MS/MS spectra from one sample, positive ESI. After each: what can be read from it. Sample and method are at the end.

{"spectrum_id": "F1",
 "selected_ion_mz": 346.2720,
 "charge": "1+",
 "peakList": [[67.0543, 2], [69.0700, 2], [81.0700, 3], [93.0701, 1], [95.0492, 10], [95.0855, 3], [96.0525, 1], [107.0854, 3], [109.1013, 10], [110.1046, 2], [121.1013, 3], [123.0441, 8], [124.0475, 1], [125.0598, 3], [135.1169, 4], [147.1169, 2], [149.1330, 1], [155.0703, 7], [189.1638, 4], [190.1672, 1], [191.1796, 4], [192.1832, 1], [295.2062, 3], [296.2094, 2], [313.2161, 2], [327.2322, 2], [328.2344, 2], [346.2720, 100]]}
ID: Lipid NAE 18:2 (C20H37NO2, [M+Na]+); chains and positions are not fixed. Another ion of the same compound would help confirm this. Estimated probability 0.91. Eluted at 439 s.

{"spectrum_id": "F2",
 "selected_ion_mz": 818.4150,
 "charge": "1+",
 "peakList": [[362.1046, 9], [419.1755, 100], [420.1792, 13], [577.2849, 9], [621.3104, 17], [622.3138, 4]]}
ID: Unknown. Eluted at 427 s.

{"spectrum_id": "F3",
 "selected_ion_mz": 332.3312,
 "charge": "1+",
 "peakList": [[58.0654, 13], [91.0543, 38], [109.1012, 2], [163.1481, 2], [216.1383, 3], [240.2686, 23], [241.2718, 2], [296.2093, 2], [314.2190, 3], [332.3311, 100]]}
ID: Fragments: 240.2686 C16H34N+, 163.1481 C12H19+, 109.1012 C8H13+, 91.0543 C7H7+, 58.0654 C3H8N+. Benzyl-dimethyl-tetradecylammonium, CCCCCCCCCCCCCC[N+](C)(C)Cc1ccccc1 or a close isomer (C23H42N, [M]+). Estimated probability 0.93. Eluted at 429 s.
Chance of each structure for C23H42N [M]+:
Benzyl-dimethyl-tetradecylammonium, CCCCCCCCCCCCCC[N+](C)(C)Cc1ccccc1: 93%
not listed: 7%

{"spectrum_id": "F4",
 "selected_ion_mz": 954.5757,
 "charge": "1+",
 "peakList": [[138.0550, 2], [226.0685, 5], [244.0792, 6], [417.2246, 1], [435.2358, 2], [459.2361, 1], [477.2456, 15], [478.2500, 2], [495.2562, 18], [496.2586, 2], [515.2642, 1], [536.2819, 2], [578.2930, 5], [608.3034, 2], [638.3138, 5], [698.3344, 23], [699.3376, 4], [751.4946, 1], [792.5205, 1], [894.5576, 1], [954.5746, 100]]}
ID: Not annotated. Eluted at 435 s.

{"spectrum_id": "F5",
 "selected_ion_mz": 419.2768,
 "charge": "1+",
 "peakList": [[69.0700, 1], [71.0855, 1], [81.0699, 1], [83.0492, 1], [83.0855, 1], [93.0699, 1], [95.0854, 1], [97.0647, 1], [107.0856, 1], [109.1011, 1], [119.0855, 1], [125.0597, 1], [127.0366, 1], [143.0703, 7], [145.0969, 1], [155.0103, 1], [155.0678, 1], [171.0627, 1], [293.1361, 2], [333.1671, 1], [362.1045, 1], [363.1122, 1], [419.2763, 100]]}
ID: Likely formula C23H40O5 ([M+Na]+, ion C23H40NaO5+). Another ion of the same compound would help confirm this. Estimated probability 0.90. Eluted at 426 s.

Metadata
Sample origin: Alternaria
MS platform: Q Exactive
Study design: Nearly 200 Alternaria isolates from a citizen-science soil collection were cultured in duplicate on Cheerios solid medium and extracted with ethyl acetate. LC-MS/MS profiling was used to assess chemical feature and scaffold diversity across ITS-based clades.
Sample: extract: ethyl acetate; time: 3 weeks; method: C18 reverse phase, positive ESI, Q Exactive; material: fungal culture extract
Study: Chemical and Genetic Fungal Diversity
MassIVE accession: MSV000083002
